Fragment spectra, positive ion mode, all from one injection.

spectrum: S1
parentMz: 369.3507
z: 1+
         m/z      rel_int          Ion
     57.0697        23.86      C4H9+
     69.0696        27.00      C5H9+
     71.0852        20.01     C5H11+
     81.0695        55.13      C6H9+
     83.0852        29.93     C6H11+
     93.0695        23.05      C7H9+
     95.0851        60.21     C7H11+
     97.1007        18.68     C7H13+
    105.0695        20.91      C8H9+
    107.0851        22.73     C8H11+
    109.1008        60.21     C8H13+
    119.0850        20.26     C9H11+
    121.1007        24.49     C9H13+
    123.1164        25.39     C9H15+
    133.1006        27.25    C10H13+
    135.1163        52.44    C10H15+
    147.1163        84.86    C11H15+
    149.1319        27.10    C11H17+
    161.1319        63.33    C12H17+
    175.1475        28.83    C13H19+
    215.1786        19.96    C16H23+
    369.3503       100.00 C27H45+ precursor
Call: Composition C27H45+; not identified further. Class: Steroids and steroid derivatives. (p = 1.00). RT 4.4 min.

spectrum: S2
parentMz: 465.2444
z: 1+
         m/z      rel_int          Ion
     84.0801        51.07    C5H10N+
     85.0835        15.44
    120.0800       100.00    C8H10N+
    121.0833        44.82
    127.0499        11.82  C5H7N2O2+
    129.1013        53.86  C6H13N2O+
    130.0854        44.70  C6H12NO2+
    130.1045        18.32
    131.0890        19.24
    144.0759        24.78 C5H10N3O2+
    147.1120        53.17 C6H15N2O2+
    148.1154        20.35
    172.0709        61.28 C6H10N3O3+
    173.0739        21.95
    177.1020         8.89 C10H13N2O+
    178.1043         9.33
    275.1181         8.58
    295.1849        14.26
    320.1429        24.84
    352.2057        20.23
    424.1832        10.51
    449.2211        36.77
Call: Ion C21H33N6O6+, likely [M+H]+ of C21H32N6O6; structure open. Class: Polypeptides. (p = 0.99). RT 4.4 min.
Ranked candidates for C21H32N6O6 [M+H]+: 0.10 NCCCCC(NC(=O)C(Cc1ccccc1)NC(=O)CNC(=O)C(N)CC(N)=O)C(=O)O (in silico) | 0.90 not listed

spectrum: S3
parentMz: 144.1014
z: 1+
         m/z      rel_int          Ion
     53.0382         5.05      C4H5+
     55.0176         4.00     C3H3O+
     55.0539        16.00      C4H7+
     56.0491        25.22     C3H6N+
     57.0332         3.88
     60.0441         3.85
     68.0489         6.42     C4H6N+
     69.0694        21.00      C5H9+
     70.0646        65.23     C4H8N+
     80.0490         4.69     C5H6N+
     84.0438        16.52    C4H6NO+
     86.0960         3.82
     88.0387        27.17   C3H6NO2+
     96.0438         5.21    C5H6NO+
     98.0593       100.00    C5H8NO+
     98.0957        58.06    C6H12N+
    115.0536         6.52
    116.1063         4.07   C6H14NO+
    126.0541         8.25
    129.9851         4.07
    129.9951         5.42
    144.1011        11.39 C7H14NO2+ precursor
Call: Composition C7H14NO2+; not identified further. (p = 0.99). RT 4.4 min.

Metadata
Source: Homo sapiens
Mass spectrometer: Orbitrap Fusion Lumos
Material: plasma (NIST RM 8231 suite)
Method: C18 HSS T3, positive mode
Extract: cold ethanol protein precipitation
Group: suite 3 material C
Study: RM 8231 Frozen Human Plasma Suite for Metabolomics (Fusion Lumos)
